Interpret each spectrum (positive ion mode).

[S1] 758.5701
(124.9999 45) "C2H6O4P+"
(166.2003 12)
(184.0728 1000) "C5H15NO4P+"
(185.0752 82)
(186.0775 27)
(521.2789 12)
(575.5118 31)
(577.5187 28)
(754.5462 14)
(755.4942 12)
(755.5490 51)
(756.4890 12)
(756.5334 28)
(756.5792 12)
(758.5674 565) "precursor"
Annotation: phosphatidylcholine; PC 34:2; C42H80NO8P; [M+H]+. Elutes at 8.3 min.

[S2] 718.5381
(83.0853 93) "C6H11+"
(107.0844 108) "C8H11+"
(144.0654 211) "C6H10NO3+"
(157.0853 125) "C8H13O3+"
(181.0519 118) "C12H7NO+•"
(184.0720 1000) "C5H15NO4P+"
(184.8843 186)
(187.0154 104) "C7H8O4P+"
(239.2348 140)
(252.2532 100)
(264.2694 219) "C18H34N+"
(265.2785 143)
(283.2734 118)
(292.1040 168)
(383.8131 108)
(520.5013 108)
(550.1541 129)
(551.6542 125)
(577.5244 932)
(578.5291 437)
(669.5430 125)
(683.5629 111)
Annotation: Ion formula C39H77NO8P+; adduct and structure open. Confidence 0.99. Elutes at 8.4 min.

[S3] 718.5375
(110.0447 84) "C2H8NO4+"
(113.0939 84)
(137.8543 127)
(184.0721 1000) "C5H15NO4P+"
(198.0467 81)
(204.0881 77)
(264.2905 105)
(265.2691 81)
(302.3154 84)
(340.2914 84)
(416.1303 87)
(453.9492 87)
(471.3126 77)
(516.1981 115)
(534.4214 93)
(539.5291 81)
(577.5172 867) "C37H69O4+"
(578.4425 102)
(578.5233 492) "C33H73NO4P+"
(579.5252 146)
(582.6929 108)
(716.5084 99)
Annotation: Ion formula C39H77NO8P+; adduct and structure open. Class: Glycerophospholipids. Confidence 0.97. Elutes at 8.5 min.

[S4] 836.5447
(91.0549 57) "C7H7+"
(107.0866 128)
(109.1014 62) "C8H13+"
(145.1005 99) "C11H13+"
(171.1149 129)
(175.1444 60)
(184.0715 762)
(202.1397 68)
(267.2697 69)
(341.3043 126) "C21H41O3+"
(354.2972 80)
(649.5251 132)
(650.5152 58)
(651.5355 1000)
(652.5341 484)
(653.5476 290) "C43H73O4+"
(654.5428 101)
(655.5634 106) "C43H75O4+"
(796.5124 62) "C43H75NO10P+"
(834.5396 62)
(834.5953 230)
(836.5461 352) "precursor"
Annotation: Level 3: PS 40:6 | C46H78NO10P | [M+H]+. Elutes at 8.7 min.

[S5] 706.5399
(86.0945 19)
(124.9985 63)
(184.0732 1000) "C5H15NO4P+"
(185.0558 15)
(185.0769 73)
(238.0766 15)
(238.9043 22)
(313.2643 23)
(336.9478 22)
(367.2200 17)
(377.1819 16)
(394.0963 17)
(487.8421 17)
(565.4206 17)
(569.7089 21)
(663.2197 23)
(674.4832 18)
(703.5456 22)
(704.4647 20)
(704.5175 44)
(704.5715 15)
(706.5389 444) "precursor"
Annotation: phosphatidylcholine; PC 30:0; C38H76NO8P; [M+H]+. Only the total of carbons and double bonds is known. Elutes at 8.7 min.

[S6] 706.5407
(133.9239 19)
(166.0592 22)
(180.0750 21)
(182.0455 24)
(184.0265 28)
(184.0727 1000) "C5H15NO4P+"
(185.0741 22)
(221.1158 20)
(355.0651 25)
(446.6655 22)
(486.1869 19)
(534.2449 22)
(551.5525 20)
(562.5219 31)
(597.1233 25)
(605.6305 25)
(619.8445 20)
(686.3803 20)
(703.4161 20)
(703.5554 28)
(704.3246 37)
(706.5344 336) "precursor"
Annotation: PC 30:0, C38H76NO8P, [M+H]+; phosphatidylcholine by its class-specific fragments. Sum composition; the individual chains are not resolved. Elutes at 8.7 min.

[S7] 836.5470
(98.0601 43) "C5H8NO+"
(125.0933 42)
(184.0718 270)
(267.2895 56)
(299.2623 42)
(341.3163 45)
(472.1789 39)
(573.4860 40) "C37H65O4+"
(649.5128 140)
(650.5201 84)
(651.5345 1000)
(652.5409 436) "C39H75NO4P+"
(653.5496 190) "C43H73O4+"
(654.5590 78)
(655.5724 102)
(656.5617 37)
(745.6920 39)
(834.4556 45)
(834.5144 56)
(834.6036 65)
(834.6748 62)
(836.5443 390) "precursor"
Annotation: PS 40:6, C46H78NO10P, [M+H]+; phosphatidylserine by its class-specific fragments. Elutes at 8.8 min.

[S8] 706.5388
(89.0567 24)
(95.0868 25)
(124.9996 41) "C2H6O4P+"
(125.0209 24)
(125.1336 26)
(134.0587 24)
(184.0721 1000) "C5H15NO4P+"
(185.0764 39)
(197.0463 24)
(198.9454 21)
(235.0737 26)
(274.1032 28)
(385.1951 21)
(393.2607 22)
(458.7446 21)
(523.4736 31)
(563.6257 26)
(575.7450 26)
(578.2327 22)
(604.9495 25)
(704.5269 47)
(706.5419 370) "precursor"
Annotation: Lipid: PC 30:0 (C38H76NO8P, [M+H]+). Sum composition; the individual chains are not resolved. Elutes at 8.8 min.

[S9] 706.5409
(89.0593 23)
(118.0881 21)
(184.0741 1000)
(185.0775 91)
(188.1056 32)
(191.1122 47)
(243.1546 34)
(247.9318 21)
(252.2613 25)
(313.2724 46) "C19H37O3+"
(425.0189 29)
(471.7845 25)
(496.3391 24)
(523.4769 23)
(563.5328 27)
(568.1503 22)
(607.2659 23)
(655.5510 25)
(702.1437 26)
(703.5472 24)
(704.5178 44)
(706.5369 452) "precursor"
Annotation: Fragments are those of a phosphatidylcholine. Mass fits PC 30:0, C38H76NO8P, as [M+H]+. Sum composition; the individual chains are not resolved. Elutes at 8.8 min.

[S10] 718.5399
(98.9857 44)
(124.9984 122)
(126.0617 46)
(167.0306 47)
(184.0731 1000) "C5H15NO4P+"
(197.0648 46)
(219.2069 41)
(239.2277 49)
(253.1061 59) "C13H17O5+"
(266.2611 78)
(274.1028 63) "C8H21NO7P+"
(292.1037 58)
(308.2970 92)
(355.0938 61)
(366.1471 44)
(482.3257 44) "C23H49NO7P+"
(577.5204 559) "C37H69O4+"
(578.5220 342)
(579.5217 58)
(673.3284 42)
(716.5558 51)
(718.5373 307) "precursor"
Annotation: Ion formula C39H77NO8P+; adduct and structure open. Confidence 0.98. Elutes at 8.8 min.

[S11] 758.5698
(123.0902 13)
(124.9989 31)
(146.9786 16)
(184.0731 1000) "C5H15NO4P+"
(185.0751 63)
(575.5146 28)
(576.5065 18)
(577.5174 23)
(754.5466 21)
(755.5486 25)
(756.5500 25)
(758.5701 461) "precursor"
Annotation: Fragments are those of a phosphatidylcholine. Mass fits PC 34:2, C42H80NO8P, as [M+H]+. Elutes at 8.8 min.

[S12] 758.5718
(104.1300 10)
(124.9995 31)
(146.9773 15)
(184.0737 1000) "C5H15NO4P+"
(185.0760 33)
(186.0721 12)
(571.4774 14)
(575.5133 37)
(576.5123 16)
(577.5211 33)
(578.5192 10)
(613.5510 16)
(614.5565 11)
(754.5342 20)
(755.5392 30)
(755.8057 12)
(756.5522 27)
(758.5707 580) "precursor"
Annotation: [M+H]+ of PC 34:2, C42H80NO8P (rule-based lipid annotation). Sum composition; the individual chains are not resolved. Elutes at 8.8 min.

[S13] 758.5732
(124.9990 50) "C2H6O4P+"
(166.0648 18)
(184.0410 15)
(184.0725 1000) "C5H15NO4P+"
(185.0781 30)
(265.2581 14)
(573.4800 11)
(575.5038 26)
(576.5060 11)
(577.5306 34)
(754.5347 16)
(755.5533 22)
(756.5449 17)
(758.5706 390) "precursor"
Annotation: [M+H]+ of PC 34:2, C42H80NO8P (rule-based lipid annotation). Only the total of carbons and double bonds is known. Elutes at 8.8 min.

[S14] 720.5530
(95.0801 77)
(121.0314 39)
(125.0027 61)
(142.0492 46) "C6H8NO3+"
(150.0952 40)
(184.0322 43)
(184.0723 1000) "C5H15NO4P+"
(197.0444 40)
(198.0481 40)
(264.2716 131)
(274.0884 191)
(282.2838 44)
(308.3048 48)
(522.4600 46)
(539.2961 47)
(577.5171 559) "C37H69O4+"
(578.5140 140) "C36H68NO4+"
(579.5085 44) "C33H72O5P+"
(617.5344 40)
(640.3565 48)
(718.5338 141)
(720.5447 375) "precursor"
Annotation: PC 31:0, C39H78NO8P, [M+H]+; phosphatidylcholine by its class-specific fragments. Sum composition; the individual chains are not resolved. Elutes at 8.9 min.

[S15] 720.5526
(97.0631 39)
(121.0286 68) "C7H5O2+"
(135.1116 35)
(168.0664 31)
(181.1947 30)
(184.0733 1000) "C5H15NO4P+"
(185.0744 46)
(214.0695 40) "C9H12NO5+"
(256.0868 43)
(264.2693 123) "C18H34N+"
(274.0929 85)
(275.0942 30)
(292.0985 145)
(508.8904 30)
(552.5345 42) "C35H70NO3+"
(577.5126 338)
(578.4108 34)
(578.5258 95) "C33H73NO4P+"
(579.5298 70)
(717.5585 31)
(718.5417 229)
(720.5546 292) "precursor"
Annotation: Ion formula C39H79NO8P+; adduct and structure open. Confidence 0.99. Elutes at 9.1 min.

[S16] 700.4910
(124.9998 52) "C2H6O4P+"
(167.0673 25)
(184.0732 1000) "C5H15NO4P+"
(185.0840 32)
(197.1138 24)
(243.0872 24)
(295.8433 39)
(313.2740 83) "C19H37O3+"
(339.2855 31)
(353.7293 25)
(364.2497 30)
(377.0253 24)
(389.1746 25)
(390.2747 43) "C20H41NO4P+"
(408.7470 28)
(470.8063 29)
(562.5267 91)
(639.3861 39)
(645.1649 37)
(662.9990 25)
(698.4570 24)
(700.4874 387) "precursor"
Annotation: Lipid: PC 30:3 (C38H70NO8P, [M+H]+). Sum composition; the individual chains are not resolved. Elutes at 9.1 min.

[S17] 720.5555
(85.1006 34)
(95.0864 32)
(154.9926 35)
(184.0732 1000) "C5H15NO4P+"
(185.0777 65)
(256.0813 39)
(264.2728 51)
(267.2551 33)
(274.0908 122)
(299.1620 30)
(326.1694 32)
(411.2664 28)
(454.2984 32)
(538.5027 33)
(539.4139 30)
(577.5190 406) "C37H69O4+"
(578.4320 32)
(578.5217 230)
(579.5286 44)
(615.0523 37)
(718.5488 133)
(720.5562 350)
Annotation: Lipid: PC 31:0 (C39H78NO8P, [M+H]+). Only the total of carbons and double bonds is known. Elutes at 9.1 min.

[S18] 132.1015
(86.0761 67)
(86.0970 1000) "C5H12N+"
(87.0988 54)
(90.0006 76)
(90.0554 48) "C3H8NO2+"
(97.0146 56)
(109.0214 69)
(111.0129 26)
(112.0187 39)
(115.9657 58)
(121.9651 45)
(132.1011 448) "precursor"
Annotation: Likely formula C6H13NO2 ([M+H]+, ion C6H14NO2+). Confidence 0.95. Elutes at 9.1 min.
Structure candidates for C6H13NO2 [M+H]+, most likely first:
  Leucine, CC(C)CC(N)C(=O)O: 25%
  Isoleucine, CCC(C)C(N)C(=O)O: 7%
  not listed: 68%

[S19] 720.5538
(135.0568 24)
(177.9818 23)
(184.0733 1000) "C5H15NO4P+"
(185.0764 91)
(197.0420 23)
(199.0790 30)
(214.0629 23)
(215.0489 24)
(239.2308 35)
(256.2676 28)
(294.1903 29)
(522.5284 26)
(577.3262 24)
(577.5189 284) "C37H69O4+"
(578.5281 142) "C33H73NO4P+"
(579.5186 58)
(591.9515 24)
(717.5461 39)
(717.5898 29)
(718.5377 104)
(718.5720 79)
(720.5504 524) "precursor"
Annotation: Lipid: PC 31:0 (C39H78NO8P, [M+H]+). Only the total of carbons and double bonds is known. Elutes at 9.1 min.

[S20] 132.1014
(86.0604 46) "C4H8NO+"
(86.0961 1000) "C5H12N+"
(88.0049 84)
(90.0528 51)
(97.0052 73)
(111.0206 115)
(121.9629 58)
(132.1025 759) "precursor"
Annotation: Likely formula C6H13NO2 ([M+H]+, ion C6H14NO2+). Confidence 0.97. Elutes at 9.2 min.
Structure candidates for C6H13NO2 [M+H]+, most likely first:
  Leucine, CC(C)CC(N)C(=O)O: 38%
  Isoleucine, CCC(C)C(N)C(=O)O: 6%
  not listed: 56%

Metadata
Source: Mus musculus
MS platform: Bruker impact HD (Q-TOF)
Preparation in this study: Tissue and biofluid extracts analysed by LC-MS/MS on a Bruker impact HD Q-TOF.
Time: embryonic day 17.5
Data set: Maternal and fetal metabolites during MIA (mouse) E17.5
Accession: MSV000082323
